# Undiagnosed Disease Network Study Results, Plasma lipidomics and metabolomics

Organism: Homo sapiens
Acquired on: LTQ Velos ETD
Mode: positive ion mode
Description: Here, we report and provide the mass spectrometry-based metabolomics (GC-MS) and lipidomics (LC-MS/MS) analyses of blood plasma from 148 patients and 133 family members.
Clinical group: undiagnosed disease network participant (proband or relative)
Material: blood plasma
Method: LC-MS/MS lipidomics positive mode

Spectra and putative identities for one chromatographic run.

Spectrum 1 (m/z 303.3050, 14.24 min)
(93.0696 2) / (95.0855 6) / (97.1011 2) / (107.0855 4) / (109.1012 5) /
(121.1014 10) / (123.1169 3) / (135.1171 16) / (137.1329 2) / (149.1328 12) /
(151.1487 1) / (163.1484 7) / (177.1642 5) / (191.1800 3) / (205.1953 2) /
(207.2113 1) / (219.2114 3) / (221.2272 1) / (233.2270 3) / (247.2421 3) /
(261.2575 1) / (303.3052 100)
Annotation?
Ion formula C22H39+; adduct and structure open. May be an in-source fragment. Confidence 1.00.

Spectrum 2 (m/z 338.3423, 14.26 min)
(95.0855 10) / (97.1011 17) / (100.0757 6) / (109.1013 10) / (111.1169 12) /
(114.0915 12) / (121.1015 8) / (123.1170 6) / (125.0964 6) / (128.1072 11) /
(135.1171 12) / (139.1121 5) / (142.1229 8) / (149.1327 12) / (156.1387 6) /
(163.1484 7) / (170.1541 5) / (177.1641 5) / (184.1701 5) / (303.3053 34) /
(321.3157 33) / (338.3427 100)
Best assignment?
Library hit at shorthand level: FA 22:1 amide | C22H43NO | [M+H]+. (fatty acid amide)

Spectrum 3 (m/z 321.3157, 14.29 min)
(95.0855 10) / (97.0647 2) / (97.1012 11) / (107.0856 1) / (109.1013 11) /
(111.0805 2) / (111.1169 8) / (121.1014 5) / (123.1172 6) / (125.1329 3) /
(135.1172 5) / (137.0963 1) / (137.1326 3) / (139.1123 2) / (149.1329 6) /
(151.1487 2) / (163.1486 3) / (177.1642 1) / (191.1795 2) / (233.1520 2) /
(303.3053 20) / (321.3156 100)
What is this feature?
Level 3: related to the [M+H-H2O]+ ion of Lactobacillic acid, CCCCCCC1CC1CCCCCCCCCC(=O)O, with +C3H6 (+42.0470 Da). Ion formula C22H41O+. The scaffold is a hypothesis. Co-elutes with 2, which gives this ion as a fragment: possibly formed in the source.

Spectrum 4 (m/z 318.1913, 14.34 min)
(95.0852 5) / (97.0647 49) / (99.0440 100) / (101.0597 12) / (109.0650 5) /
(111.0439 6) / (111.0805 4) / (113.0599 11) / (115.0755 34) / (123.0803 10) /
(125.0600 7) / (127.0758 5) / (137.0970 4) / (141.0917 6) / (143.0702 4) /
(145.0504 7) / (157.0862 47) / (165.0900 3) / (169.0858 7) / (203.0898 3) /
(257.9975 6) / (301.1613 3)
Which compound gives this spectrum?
Ion formula C15H28NO6+; adduct and structure open. Confidence 0.99.

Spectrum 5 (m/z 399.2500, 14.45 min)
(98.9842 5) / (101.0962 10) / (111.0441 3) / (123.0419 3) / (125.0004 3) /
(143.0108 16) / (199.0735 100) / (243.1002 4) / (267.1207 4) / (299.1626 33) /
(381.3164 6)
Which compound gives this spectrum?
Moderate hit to Tri(butoxyethyl)phosphate, CCCCOCCOP(=O)(OCCOCCCC)OCCOCCCC; C18H39O7P as [M+H]+. The formula is firmer than the structure.

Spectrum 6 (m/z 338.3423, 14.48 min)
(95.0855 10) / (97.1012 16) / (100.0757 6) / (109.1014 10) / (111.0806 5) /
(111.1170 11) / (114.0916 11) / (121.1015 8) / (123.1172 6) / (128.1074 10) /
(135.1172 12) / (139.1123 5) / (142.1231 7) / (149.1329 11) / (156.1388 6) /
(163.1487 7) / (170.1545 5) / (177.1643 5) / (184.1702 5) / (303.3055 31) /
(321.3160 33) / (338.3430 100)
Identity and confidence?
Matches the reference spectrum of FA 22:1 amide: C22H43NO, ion [M+H]+. Class: fatty acid amide.

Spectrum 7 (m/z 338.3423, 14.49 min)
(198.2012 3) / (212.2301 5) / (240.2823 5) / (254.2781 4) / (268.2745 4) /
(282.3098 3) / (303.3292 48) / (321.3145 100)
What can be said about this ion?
Ion formula C22H44NO+; adduct and structure open. Confidence 0.96.

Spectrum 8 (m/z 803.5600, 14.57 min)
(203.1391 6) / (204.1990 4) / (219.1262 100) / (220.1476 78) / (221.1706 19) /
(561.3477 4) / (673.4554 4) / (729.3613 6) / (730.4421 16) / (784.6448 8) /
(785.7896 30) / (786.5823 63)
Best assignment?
Unknown.
